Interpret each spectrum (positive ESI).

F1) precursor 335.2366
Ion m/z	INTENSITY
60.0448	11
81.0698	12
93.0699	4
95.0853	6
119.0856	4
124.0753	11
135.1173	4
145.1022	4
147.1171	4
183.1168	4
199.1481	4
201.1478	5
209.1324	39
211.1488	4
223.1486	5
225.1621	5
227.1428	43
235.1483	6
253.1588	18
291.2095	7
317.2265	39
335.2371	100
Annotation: Ion formula probably C24H31O+. Estimated probability 0.85. RT = 4.6 min.
Peak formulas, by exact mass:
  m/z 81.0698 C6H9+
  m/z 93.0699 C7H9+
  m/z 95.0853 C7H11+
  m/z 119.0856 C9H11+
  m/z 135.1173 C10H15+
  m/z 145.1022 C11H13+
  m/z 147.1171 C11H15+
  m/z 183.1168 C14H15+
  m/z 199.1481 C15H19+
  m/z 209.1324 C16H17+
  m/z 211.1488 C16H19+
  m/z 223.1486 C17H19+
  m/z 227.1428 C16H19O+
  m/z 235.1483 C18H19+
  m/z 253.1588 C18H21O+
  m/z 317.2265 C24H29+
  m/z 335.2371 precursor

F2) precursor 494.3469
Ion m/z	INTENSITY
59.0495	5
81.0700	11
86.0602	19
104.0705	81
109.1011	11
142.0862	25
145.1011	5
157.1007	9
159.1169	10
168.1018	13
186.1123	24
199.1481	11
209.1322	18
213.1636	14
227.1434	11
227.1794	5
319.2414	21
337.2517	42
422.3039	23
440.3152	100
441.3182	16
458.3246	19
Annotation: Ion C28H48NO6+, likely [M+H]+ of C28H47NO6; structure open. Likely class: Steroids and steroid derivatives. Estimated probability 0.97. RT = 4.6 min.
Structure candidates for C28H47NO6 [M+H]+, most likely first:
  CCOC(=O)CNC(=O)CCC(C)C1CCC2C3C(O)CC4CC(O)CCC4(C)C3CC(O)C12C 5%
  CC(CCC(=O)NCCCC(=O)O)C1CCC2C3C(O)CC4CC(O)CCC4(C)C3CC(O)C12C (in silico) 5%
  not listed 90%
Peak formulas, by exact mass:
  m/z 59.0495 C3H7O+
  m/z 81.0700 C6H9+
  m/z 86.0602 C4H8NO+
  m/z 104.0705 C4H10NO2+
  m/z 109.1011 C8H13+
  m/z 142.0862 C7H12NO2+
  m/z 145.1011 C11H13+
  m/z 157.1007 C12H13+
  m/z 159.1169 C12H15+
  m/z 168.1018 C9H14NO2+
  m/z 186.1123 C9H16NO3+
  m/z 199.1481 C15H19+
  m/z 209.1322 C16H17+
  m/z 213.1636 C16H21+
  m/z 227.1434 C16H19O+
  m/z 227.1794 C17H23+
  m/z 422.3039 C28H40NO2+
  m/z 440.3152 C28H42NO3+

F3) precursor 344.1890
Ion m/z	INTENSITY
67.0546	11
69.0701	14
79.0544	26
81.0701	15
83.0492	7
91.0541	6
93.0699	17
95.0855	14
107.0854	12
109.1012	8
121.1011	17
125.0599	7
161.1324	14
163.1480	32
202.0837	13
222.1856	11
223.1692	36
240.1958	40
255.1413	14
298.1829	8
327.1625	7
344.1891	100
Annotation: Ion formula probably C17H30NO4S+. Estimated probability 0.63. RT = 4.7 min.
Peak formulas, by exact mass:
  m/z 67.0546 C5H7+
  m/z 69.0701 C5H9+
  m/z 79.0544 C6H7+
  m/z 81.0701 C6H9+
  m/z 83.0492 C5H7O+
  m/z 91.0541 C7H7+
  m/z 93.0699 C7H9+
  m/z 95.0855 C7H11+
  m/z 107.0854 C8H11+
  m/z 109.1012 C8H13+
  m/z 121.1011 C9H13+
  m/z 125.0599 C7H9O2+
  m/z 161.1324 C12H17+
  m/z 163.1480 C12H19+
  m/z 222.1856 C14H24NO+
  m/z 223.1692 C14H23O2+
  m/z 240.1958 C14H26NO2+
  m/z 255.1413 C14H23O2S+
  m/z 298.1829 C16H28NO2S+
  m/z 327.1625 C17H27O4S+
  m/z 344.1891 precursor

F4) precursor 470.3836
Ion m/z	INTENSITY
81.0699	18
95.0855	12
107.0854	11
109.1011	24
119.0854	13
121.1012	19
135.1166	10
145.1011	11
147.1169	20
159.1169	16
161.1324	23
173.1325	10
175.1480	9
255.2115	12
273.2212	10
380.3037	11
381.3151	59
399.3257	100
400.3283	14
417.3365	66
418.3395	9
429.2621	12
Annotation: Ion C27H52NO5+, likely [M+NH4]+ of C27H48O5; structure open. Likely class: Steroids and steroid derivatives. Estimated probability 0.98. RT = 4.7 min.
Structure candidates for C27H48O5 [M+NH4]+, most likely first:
  5beta-Bufol, CC(CCCC(C)(O)CO)C1CCC2C3C(O)CC4CC(O)CCC4(C)C3CC(O)C12C 14%
  5b-Cholestane-3a,7a,12a,24,25-pentol, CC(CCC(O)C(C)(C)O)C1CCC2C3C(O)CC4CC(O)CCC4(C)C3CC(O)C12C 8%
  5b-Cholestane-3a,7a,12a,23R,25-pentol, CC(CC(O)CC(C)(C)O)C1CCC2C3C(O)CC4CC(O)CCC4(C)C3CC(O)C12C 5%
  5beta-cholestane-3alpha,7alpha,12alpha,24,26-pentol, CC(CO)C(O)CCC(C)C1CCC2C3C(O)CC4CC(O)CCC4(C)C3CC(O)C12C 4%
  not listed 69%
Peak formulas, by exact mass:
  m/z 81.0699 C6H9+
  m/z 95.0855 C7H11+
  m/z 107.0854 C8H11+
  m/z 109.1011 C8H13+
  m/z 119.0854 C9H11+
  m/z 121.1012 C9H13+
  m/z 135.1166 C10H15+
  m/z 145.1011 C11H13+
  m/z 147.1169 C11H15+
  m/z 159.1169 C12H15+
  m/z 161.1324 C12H17+
  m/z 173.1325 C13H17+
  m/z 175.1480 C13H19+
  m/z 255.2115 C19H27+
  m/z 381.3151 C27H41O+
  m/z 399.3257 C27H43O2+
  m/z 417.3365 C27H45O3+

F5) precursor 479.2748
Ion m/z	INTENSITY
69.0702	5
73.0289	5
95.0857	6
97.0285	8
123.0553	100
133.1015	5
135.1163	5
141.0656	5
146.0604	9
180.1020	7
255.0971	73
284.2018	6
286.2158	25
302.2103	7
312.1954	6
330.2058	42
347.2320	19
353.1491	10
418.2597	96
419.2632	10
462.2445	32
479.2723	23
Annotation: The ion is C25H39N2O7+. Estimated probability 0.92. RT = 4.7 min.
Peak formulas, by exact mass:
  m/z 69.0702 C5H9+
  m/z 73.0289 C3H5O2+
  m/z 95.0857 C7H11+
  m/z 97.0285 C5H5O2+
  m/z 123.0553 C6H7N2O+
  m/z 133.1015 C10H13+
  m/z 135.1163 C10H15+
  m/z 141.0656 C6H9N2O2+
  m/z 146.0604 C9H8NO+
  m/z 180.1020 C10H14NO2+
  m/z 255.0971 C11H15N2O5+
  m/z 284.2018 C19H26NO+
  m/z 286.2158 C19H28NO+
  m/z 302.2103 C19H28NO2+
  m/z 312.1954 C20H26NO2+
  m/z 330.2058 C20H28NO3+
  m/z 347.2320 C20H31N2O3+
  m/z 418.2597 C24H36NO5+
  m/z 479.2723 precursor

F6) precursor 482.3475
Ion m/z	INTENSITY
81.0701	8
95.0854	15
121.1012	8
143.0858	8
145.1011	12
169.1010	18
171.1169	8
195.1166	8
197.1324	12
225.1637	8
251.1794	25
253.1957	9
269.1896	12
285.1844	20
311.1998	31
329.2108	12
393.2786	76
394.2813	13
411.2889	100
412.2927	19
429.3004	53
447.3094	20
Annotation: Ion C27H48NO6+, likely [M+NH4]+ of C27H44O6; structure open. Likely class: Steroids and steroid derivatives. Estimated probability 0.96. RT = 4.7 min.
Peak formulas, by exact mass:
  m/z 81.0701 C6H9+
  m/z 95.0854 C7H11+
  m/z 121.1012 C9H13+
  m/z 143.0858 C11H11+
  m/z 145.1011 C11H13+
  m/z 169.1010 C13H13+
  m/z 171.1169 C13H15+
  m/z 195.1166 C15H15+
  m/z 197.1324 C15H17+
  m/z 225.1637 C17H21+
  m/z 251.1794 C19H23+
  m/z 253.1957 C19H25+
  m/z 393.2786 C27H37O2+
  m/z 411.2889 C27H39O3+
  m/z 429.3004 C27H41O4+
  m/z 447.3094 C27H43O5+

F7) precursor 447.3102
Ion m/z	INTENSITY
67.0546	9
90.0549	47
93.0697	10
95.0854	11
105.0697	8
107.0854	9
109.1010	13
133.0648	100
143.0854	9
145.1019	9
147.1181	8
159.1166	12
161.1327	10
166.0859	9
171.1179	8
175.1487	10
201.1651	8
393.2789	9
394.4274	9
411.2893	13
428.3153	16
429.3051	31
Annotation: The ion is C27H43O5+. Estimated probability 0.93. RT = 4.7 min.
Structure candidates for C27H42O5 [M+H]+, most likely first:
  CC1CCC2(OC1)OC1CC3C4CCC5CC(O)CCC5(C)C4C(=O)C(O)C3(C)C1C2C 8%
  CC1CCC2(OC1)OC1CC3C4CCC5CC(O)C(O)CC5(C)C4CC(=O)C3(C)C1C2C 4%
  not listed 88%
Peak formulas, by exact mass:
  m/z 67.0546 C5H7+
  m/z 93.0697 C7H9+
  m/z 95.0854 C7H11+
  m/z 105.0697 C8H9+
  m/z 107.0854 C8H11+
  m/z 109.1010 C8H13+
  m/z 133.0648 C9H9O+
  m/z 143.0854 C11H11+
  m/z 145.1019 C11H13+
  m/z 159.1166 C12H15+
  m/z 161.1327 C12H17+
  m/z 175.1487 C13H19+
  m/z 393.2789 C27H37O2+
  m/z 411.2893 C27H39O3+

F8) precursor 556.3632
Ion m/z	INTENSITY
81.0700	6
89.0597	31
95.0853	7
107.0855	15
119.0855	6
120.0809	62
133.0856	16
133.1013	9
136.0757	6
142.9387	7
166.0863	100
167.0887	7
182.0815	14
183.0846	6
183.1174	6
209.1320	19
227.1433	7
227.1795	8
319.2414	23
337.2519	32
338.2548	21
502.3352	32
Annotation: [M+H]+ of C33H49NO6: Phe-CA, CC(CCC(=O)NC(Cc1ccccc1)C(=O)O)C1CCC2C3C(O)CC4CC(O)CCC4(C)C3CC(O)C12C, or an isomer much like it. Likely class: Steroids and steroid derivatives. Estimated probability 0.92. RT = 4.7 min.
Structure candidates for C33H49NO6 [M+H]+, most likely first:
  Phe-CA, CC(CCC(=O)NC(Cc1ccccc1)C(=O)O)C1CCC2C3C(O)CC4CC(O)CCC4(C)C3CC(O)C12C 39%
  not listed 61%
Peak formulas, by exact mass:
  m/z 81.0700 C6H9+
  m/z 95.0853 C7H11+
  m/z 107.0855 C8H11+
  m/z 119.0855 C9H11+
  m/z 120.0809 C8H10N+
  m/z 133.1013 C10H13+
  m/z 136.0757 C8H10NO+
  m/z 166.0863 C9H12NO2+
  m/z 182.0815 C9H12NO3+
  m/z 183.1174 C14H15+
  m/z 209.1320 C16H17+
  m/z 227.1433 C16H19O+
  m/z 227.1795 C17H23+
  m/z 319.2414 C24H31+
  m/z 337.2519 C24H33O+
  m/z 338.2548 C16H36NO6+

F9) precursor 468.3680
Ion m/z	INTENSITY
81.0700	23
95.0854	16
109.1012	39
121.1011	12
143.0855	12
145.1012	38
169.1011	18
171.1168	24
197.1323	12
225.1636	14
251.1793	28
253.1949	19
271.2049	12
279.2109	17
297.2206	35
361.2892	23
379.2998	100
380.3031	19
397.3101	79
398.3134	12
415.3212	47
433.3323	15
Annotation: Ion C27H50NO5+, likely [M+NH4]+ of C27H46O5; structure open. Likely class: Steroids and steroid derivatives. Estimated probability 0.95. RT = 4.7 min.
Peak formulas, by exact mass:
  m/z 81.0700 C6H9+
  m/z 95.0854 C7H11+
  m/z 109.1012 C8H13+
  m/z 121.1011 C9H13+
  m/z 143.0855 C11H11+
  m/z 145.1012 C11H13+
  m/z 169.1011 C13H13+
  m/z 171.1168 C13H15+
  m/z 197.1323 C15H17+
  m/z 225.1636 C17H21+
  m/z 251.1793 C19H23+
  m/z 253.1949 C19H25+
  m/z 379.2998 C27H39O+
  m/z 397.3101 C27H41O2+
  m/z 415.3212 C27H43O3+
  m/z 433.3323 C27H45O4+

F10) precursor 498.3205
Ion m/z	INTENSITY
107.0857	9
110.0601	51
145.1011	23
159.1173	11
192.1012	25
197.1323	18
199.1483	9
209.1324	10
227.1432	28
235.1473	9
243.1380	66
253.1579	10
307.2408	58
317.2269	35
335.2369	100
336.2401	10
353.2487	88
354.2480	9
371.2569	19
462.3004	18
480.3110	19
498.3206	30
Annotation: Ion formula probably C30H44NO5+. Estimated probability 0.79. RT = 4.7 min.
Peak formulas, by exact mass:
  m/z 107.0857 C8H11+
  m/z 110.0601 C6H8NO+
  m/z 145.1011 C11H13+
  m/z 159.1173 C12H15+
  m/z 192.1012 C11H14NO2+
  m/z 197.1323 C15H17+
  m/z 199.1483 C15H19+
  m/z 209.1324 C16H17+
  m/z 227.1432 C16H19O+
  m/z 235.1473 C18H19+
  m/z 243.1380 C16H19O2+
  m/z 253.1579 C18H21O+
  m/z 307.2408 C23H31+
  m/z 317.2269 C24H29+
  m/z 335.2369 C24H31O+
  m/z 353.2487 C24H33O2+
  m/z 371.2569 C24H35O3+
  m/z 462.3004 C30H40NO3+
  m/z 480.3110 C30H42NO4+
  m/z 498.3206 precursor

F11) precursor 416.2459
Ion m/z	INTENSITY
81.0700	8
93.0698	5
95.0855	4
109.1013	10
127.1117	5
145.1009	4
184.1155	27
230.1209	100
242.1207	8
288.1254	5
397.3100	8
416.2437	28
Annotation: Ion C21H38NO5S+; neutral C21H37NO5S, RDBE 4; structure open. RT = 4.7 min.
Peak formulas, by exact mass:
  m/z 81.0700 C6H9+
  m/z 93.0698 C7H9+
  m/z 95.0855 C7H11+
  m/z 109.1013 C8H13+
  m/z 127.1117 C8H15O+
  m/z 145.1009 C11H13+
  m/z 184.1155 C10H18NS+
  m/z 230.1209 C11H20NO2S+
  m/z 242.1207 C12H20NO2S+
  m/z 288.1254 C13H22NO4S+
  m/z 416.2437 precursor

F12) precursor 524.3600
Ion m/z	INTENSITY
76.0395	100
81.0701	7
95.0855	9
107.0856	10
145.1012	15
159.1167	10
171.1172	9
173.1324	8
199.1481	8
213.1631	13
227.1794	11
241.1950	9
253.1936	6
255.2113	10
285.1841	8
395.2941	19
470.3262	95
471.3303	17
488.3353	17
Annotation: Formula C29H49NO7 ([M+H]+), rings plus double bonds: 6. No structure assigned. RT = 4.8 min.
Peak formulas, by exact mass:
  m/z 76.0395 C2H6NO2+
  m/z 81.0701 C6H9+
  m/z 95.0855 C7H11+
  m/z 107.0856 C8H11+
  m/z 145.1012 C11H13+
  m/z 159.1167 C12H15+
  m/z 171.1172 C13H15+
  m/z 173.1324 C13H17+
  m/z 199.1481 C15H19+
  m/z 213.1631 C16H21+
  m/z 227.1794 C17H23+
  m/z 241.1950 C18H25+
  m/z 255.2113 C19H27+
  m/z 285.1841 C19H25O2+
  m/z 395.2941 C27H39O2+
  m/z 470.3262 C29H44NO4+
  m/z 488.3353 C29H46NO5+

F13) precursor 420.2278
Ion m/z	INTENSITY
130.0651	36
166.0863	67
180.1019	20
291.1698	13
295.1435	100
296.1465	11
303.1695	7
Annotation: Ion formula probably C25H30N3O3+. Estimated probability 0.61. RT = 4.8 min.
Peak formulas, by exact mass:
  m/z 130.0651 C9H8N+
  m/z 166.0863 C9H12NO2+
  m/z 180.1019 C10H14NO2+
  m/z 291.1698 C16H23N2O3+
  m/z 295.1435 C18H19N2O2+
  m/z 303.1695 C17H23N2O3+

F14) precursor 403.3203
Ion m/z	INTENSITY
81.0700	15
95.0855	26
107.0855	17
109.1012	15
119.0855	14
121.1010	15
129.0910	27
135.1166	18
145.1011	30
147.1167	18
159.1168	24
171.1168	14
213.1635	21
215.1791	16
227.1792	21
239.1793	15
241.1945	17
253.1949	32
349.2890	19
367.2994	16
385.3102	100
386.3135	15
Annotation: The ion is C26H43O3+. Likely class: Steroids and steroid derivatives. Estimated probability 1.00. RT = 4.8 min.
Peak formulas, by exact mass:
  m/z 81.0700 C6H9+
  m/z 95.0855 C7H11+
  m/z 107.0855 C8H11+
  m/z 109.1012 C8H13+
  m/z 119.0855 C9H11+
  m/z 121.1010 C9H13+
  m/z 129.0910 C7H13O2+
  m/z 135.1166 C10H15+
  m/z 145.1011 C11H13+
  m/z 147.1167 C11H15+
  m/z 159.1168 C12H15+
  m/z 171.1168 C13H15+
  m/z 213.1635 C16H21+
  m/z 215.1791 C16H23+
  m/z 227.1792 C17H23+
  m/z 241.1945 C18H25+
  m/z 349.2890 C26H37+
  m/z 367.2994 C26H39O+
  m/z 385.3102 C26H41O2+

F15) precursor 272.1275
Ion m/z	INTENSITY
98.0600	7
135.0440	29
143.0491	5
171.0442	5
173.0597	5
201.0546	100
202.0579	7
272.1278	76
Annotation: Putatively Piperyline (C16H17NO3, [M+H]+): O=C(C=CC=Cc1ccc2c(c1)OCO2)N1CCCC1. Class: Organoheterocyclic compounds / Benzodioxoles. RT = 4.9 min.
Peak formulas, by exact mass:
  m/z 98.0600 C5H8NO+ (piece *C(=O)N1CCCC1)
  m/z 135.0440 C8H7O2+
  m/z 143.0491 C10H7O+
  m/z 171.0442 C11H7O2+
  m/z 173.0597 C11H9O2+ (piece *C=CC=Cc1ccc2c(c1)OCO2)
  m/z 201.0546 C12H9O3+ (piece *C(=O)C=CC=Cc1ccc2c(c1)OCO2)
  m/z 272.1278 precursor

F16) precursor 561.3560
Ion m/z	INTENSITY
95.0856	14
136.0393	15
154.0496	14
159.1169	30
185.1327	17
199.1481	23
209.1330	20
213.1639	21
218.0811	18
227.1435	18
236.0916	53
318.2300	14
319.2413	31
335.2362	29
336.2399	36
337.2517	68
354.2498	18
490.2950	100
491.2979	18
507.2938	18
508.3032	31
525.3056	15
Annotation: Ion C31H49N2O7+, likely [M+NH4]+ of C31H45NO7; structure open. Likely class: Steroids and steroid derivatives. Estimated probability 0.93. RT = 4.9 min.
Structure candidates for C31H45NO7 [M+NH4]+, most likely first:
  CC(CCC(=O)Nc1ccc(O)c(C(=O)O)c1)C1CCC2C3C(O)CC4CC(O)CCC4(C)C3CC(O)C12C (in silico) 15%
  not listed 85%
Peak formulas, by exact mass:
  m/z 95.0856 C7H11+
  m/z 136.0393 C7H6NO2+
  m/z 154.0496 C7H8NO3+
  m/z 159.1169 C12H15+
  m/z 185.1327 C14H17+
  m/z 199.1481 C15H19+
  m/z 209.1330 C16H17+
  m/z 213.1639 C16H21+
  m/z 218.0811 C12H12NO3+
  m/z 227.1435 C16H19O+
  m/z 236.0916 C12H14NO4+
  m/z 318.2300 C19H30N2O2+•
  m/z 319.2413 C24H31+
  m/z 335.2362 C24H31O+
  m/z 336.2399 C19H32N2O3+•
  m/z 337.2517 C24H33O+
  m/z 354.2498 C16H36NO7+
  m/z 490.2950 C31H40NO4+

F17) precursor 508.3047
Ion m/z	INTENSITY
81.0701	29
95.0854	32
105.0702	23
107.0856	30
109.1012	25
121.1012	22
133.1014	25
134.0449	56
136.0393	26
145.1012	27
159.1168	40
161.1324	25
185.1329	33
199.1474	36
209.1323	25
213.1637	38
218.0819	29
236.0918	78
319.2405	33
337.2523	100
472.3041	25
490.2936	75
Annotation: The ion is C31H42NO5+. Likely class: Steroids and steroid derivatives. Estimated probability 0.92. RT = 4.9 min.
Peak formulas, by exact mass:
  m/z 81.0701 C6H9+
  m/z 95.0854 C7H11+
  m/z 105.0702 C8H9+
  m/z 107.0856 C8H11+
  m/z 109.1012 C8H13+
  m/z 121.1012 C9H13+
  m/z 133.1014 C10H13+
  m/z 134.0449 C4H8NO4+
  m/z 136.0393 C7H6NO2+
  m/z 145.1012 C11H13+
  m/z 159.1168 C12H15+
  m/z 161.1324 C12H17+
  m/z 185.1329 C14H17+
  m/z 199.1474 C15H19+
  m/z 209.1323 C16H17+
  m/z 213.1637 C16H21+
  m/z 218.0819 C12H12NO3+
  m/z 236.0918 C12H14NO4+
  m/z 337.2523 C24H33O+
  m/z 490.2936 C31H40NO4+

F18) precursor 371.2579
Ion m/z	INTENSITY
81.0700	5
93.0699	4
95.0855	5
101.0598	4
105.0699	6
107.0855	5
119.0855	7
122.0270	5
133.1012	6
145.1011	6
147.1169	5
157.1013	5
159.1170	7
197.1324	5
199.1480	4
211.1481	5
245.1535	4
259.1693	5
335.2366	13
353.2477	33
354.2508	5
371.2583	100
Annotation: The ion is C24H35O3+. Likely class: Steroids and steroid derivatives. Estimated probability 1.00. RT = 4.9 min.
Peak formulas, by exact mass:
  m/z 81.0700 C6H9+
  m/z 93.0699 C7H9+
  m/z 95.0855 C7H11+
  m/z 101.0598 C5H9O2+
  m/z 105.0699 C8H9+
  m/z 107.0855 C8H11+
  m/z 119.0855 C9H11+
  m/z 133.1012 C10H13+
  m/z 145.1011 C11H13+
  m/z 147.1169 C11H15+
  m/z 157.1013 C12H13+
  m/z 159.1170 C12H15+
  m/z 197.1324 C15H17+
  m/z 199.1480 C15H19+
  m/z 211.1481 C16H19+
  m/z 245.1535 C16H21O2+
  m/z 259.1693 C17H23O2+
  m/z 335.2366 C24H31O+
  m/z 353.2477 C24H33O2+
  m/z 371.2583 precursor

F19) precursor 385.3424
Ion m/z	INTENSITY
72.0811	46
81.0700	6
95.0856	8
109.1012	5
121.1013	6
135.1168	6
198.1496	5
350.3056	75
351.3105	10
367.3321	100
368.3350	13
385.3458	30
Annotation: Ion C22H45N2O3+, likely [M+H]+ of C22H44N2O3; structure open. Estimated probability 0.98. RT = 4.9 min.
Peak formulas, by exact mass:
  m/z 72.0811 C4H10N+
  m/z 81.0700 C6H9+
  m/z 95.0856 C7H11+
  m/z 109.1012 C8H13+
  m/z 121.1013 C9H13+
  m/z 135.1168 C10H15+
  m/z 198.1496 C11H20NO2+
  m/z 350.3056 C22H40NO2+
  m/z 367.3321 C22H43N2O2+
  m/z 385.3458 precursor

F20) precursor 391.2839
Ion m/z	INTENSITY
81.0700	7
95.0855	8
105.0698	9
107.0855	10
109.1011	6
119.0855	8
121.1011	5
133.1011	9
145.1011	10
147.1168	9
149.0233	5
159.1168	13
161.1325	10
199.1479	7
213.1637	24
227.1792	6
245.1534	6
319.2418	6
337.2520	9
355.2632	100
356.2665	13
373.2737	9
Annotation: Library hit: cholic acid; C24H40O5; [M+H-H2O]+; C12CC(O)CCC1(C)C1CC(O)C3(C)C(C(C)CCC(=O)O)CCC3C1C(O)C2. The spectrum does not separate it from 1,3,12-Trihydroxycholan-24-oic acid (CC(CCC(=O)O)C1CCC2C3CCC4CC(O)CC(O)C4(C)C3CC(O)C12C). Belongs to Lipids and lipid-like molecules > Steroids and steroid derivatives. RT = 4.9 min.
Peak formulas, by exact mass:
  m/z 95.0855 C7H11+
  m/z 105.0698 C8H9+
  m/z 107.0855 C8H11+
  m/z 109.1011 C8H13+
  m/z 119.0855 C9H11+
  m/z 121.1011 C9H13+
  m/z 133.1011 C10H13+
  m/z 145.1011 C11H13+
  m/z 147.1168 C11H15+
  m/z 159.1168 C12H15+
  m/z 161.1325 C12H17+
  m/z 199.1479 C15H19+
  m/z 213.1637 C16H21+
  m/z 227.1792 C17H23+
  m/z 245.1534 C16H21O2+
  m/z 319.2418 C24H31+
  m/z 337.2520 C24H33O+
  m/z 355.2632 C24H35O2+

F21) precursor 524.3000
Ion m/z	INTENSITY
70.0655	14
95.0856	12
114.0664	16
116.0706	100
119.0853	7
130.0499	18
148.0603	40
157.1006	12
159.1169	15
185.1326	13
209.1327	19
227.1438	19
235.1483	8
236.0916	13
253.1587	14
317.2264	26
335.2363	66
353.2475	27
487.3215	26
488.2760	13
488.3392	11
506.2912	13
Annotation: Ion formula probably C31H42NO6+. Estimated probability 0.57. RT = 4.9 min.
Peak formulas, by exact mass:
  m/z 70.0655 C4H8N+
  m/z 95.0856 C7H11+
  m/z 116.0706 C5H10NO2+
  m/z 119.0853 C9H11+
  m/z 130.0499 C5H8NO3+
  m/z 148.0603 C5H10NO4+
  m/z 157.1006 C12H13+
  m/z 159.1169 C12H15+
  m/z 185.1326 C14H17+
  m/z 209.1327 C16H17+
  m/z 227.1438 C16H19O+
  m/z 235.1483 C18H19+
  m/z 236.0916 C12H14NO4+
  m/z 253.1587 C18H21O+
  m/z 317.2264 C24H29+
  m/z 335.2363 C24H31O+
  m/z 353.2475 C24H33O2+
  m/z 506.2912 C31H40NO5+

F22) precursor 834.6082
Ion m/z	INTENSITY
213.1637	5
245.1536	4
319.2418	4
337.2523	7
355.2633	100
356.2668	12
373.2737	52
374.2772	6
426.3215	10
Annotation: The ion is C48H84NO10+. Estimated probability 0.95. RT = 4.9 min.
Peak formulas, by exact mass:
  m/z 213.1637 C16H21+
  m/z 245.1536 C16H21O2+
  m/z 319.2418 C24H31+
  m/z 337.2523 C24H33O+
  m/z 355.2633 C24H35O2+
  m/z 373.2737 C24H37O3+
  m/z 426.3215 C24H44NO5+

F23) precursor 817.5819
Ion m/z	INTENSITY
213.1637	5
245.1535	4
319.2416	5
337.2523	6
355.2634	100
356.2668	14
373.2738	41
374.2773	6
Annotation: The ion is C48H81O10+. Likely class: Steroids and steroid derivatives. Estimated probability 1.00. RT = 4.9 min.
Structure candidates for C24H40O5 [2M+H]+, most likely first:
  cholic acid, CC(CCC(=O)O)C1CCC2C3C(O)CC4CC(O)CCC4(C)C3CC(O)C12C 30%
  not listed 70%
Peak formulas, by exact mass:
  m/z 213.1637 C16H21+
  m/z 245.1535 C16H21O2+
  m/z 319.2416 C24H31+
  m/z 337.2523 C24H33O+
  m/z 355.2634 C24H35O2+
  m/z 373.2738 C24H37O3+

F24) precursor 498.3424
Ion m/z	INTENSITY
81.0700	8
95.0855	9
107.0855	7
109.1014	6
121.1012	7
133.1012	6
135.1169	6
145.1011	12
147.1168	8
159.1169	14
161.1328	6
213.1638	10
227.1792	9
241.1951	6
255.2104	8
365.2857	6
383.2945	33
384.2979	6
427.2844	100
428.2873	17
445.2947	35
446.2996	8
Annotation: Ion C27H48NO7+, likely [M+NH4]+ of C27H44O7; structure open. Likely class: Steroids and steroid derivatives. Estimated probability 0.98. RT = 5.0 min.
Structure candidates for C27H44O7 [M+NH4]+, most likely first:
  CC(CCCC(C(=O)O)C(=O)O)C1CCC2C3C(O)CC4CC(O)CCC4(C)C3CC(O)C12C (in silico) 13%
  not listed 87%
Peak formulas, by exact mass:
  m/z 81.0700 C6H9+
  m/z 95.0855 C7H11+
  m/z 107.0855 C8H11+
  m/z 109.1014 C8H13+
  m/z 121.1012 C9H13+
  m/z 133.1012 C10H13+
  m/z 135.1169 C10H15+
  m/z 145.1011 C11H13+
  m/z 147.1168 C11H15+
  m/z 159.1169 C12H15+
  m/z 161.1328 C12H17+
  m/z 213.1638 C16H21+
  m/z 227.1792 C17H23+
  m/z 241.1951 C18H25+
  m/z 255.2104 C19H27+
  m/z 383.2945 C26H39O2+
  m/z 427.2844 C27H39O4+
  m/z 445.2947 C27H41O5+

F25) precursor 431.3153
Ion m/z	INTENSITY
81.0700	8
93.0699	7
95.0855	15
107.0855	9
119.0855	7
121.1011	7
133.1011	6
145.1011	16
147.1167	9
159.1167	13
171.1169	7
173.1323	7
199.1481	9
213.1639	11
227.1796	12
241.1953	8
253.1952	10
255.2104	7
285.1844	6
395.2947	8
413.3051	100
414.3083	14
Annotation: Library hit: CC(CCCC(CO)C(=O)O)C1CCC2C3C(O)CC4CC(O)CCC4(C)C3CC(O)C12C; C27H46O6; [M+H-2H2O]+. Regioisomers cannot be ruled out by MS2. RT = 5.0 min.
Peak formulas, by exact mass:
  m/z 95.0855 C7H11+
  m/z 107.0855 C8H11+
  m/z 119.0855 C9H11+
  m/z 121.1011 C9H13+
  m/z 133.1011 C10H13+
  m/z 145.1011 C11H13+
  m/z 147.1167 C11H15+
  m/z 159.1167 C12H15+
  m/z 171.1169 C13H15+
  m/z 173.1323 C13H17+
  m/z 199.1481 C15H19+
  m/z 213.1639 C16H21+
  m/z 227.1796 C17H23+
  m/z 241.1953 C18H25+
  m/z 253.1952 C19H25+
  m/z 255.2104 C19H27+
  m/z 285.1844 C19H25O2+
  m/z 395.2947 C27H39O2+
  m/z 413.3051 C27H41O3+

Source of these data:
Source: Homo sapiens
Instrument: Q Exactive
Preparation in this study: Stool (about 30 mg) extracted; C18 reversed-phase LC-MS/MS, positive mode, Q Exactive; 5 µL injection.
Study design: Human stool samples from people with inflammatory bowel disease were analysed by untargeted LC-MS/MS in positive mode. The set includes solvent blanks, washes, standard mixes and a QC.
Clinical group: inflammatory bowel disease
Material: feces
Method: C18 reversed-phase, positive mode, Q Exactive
Title: SEED - Hyperbaric
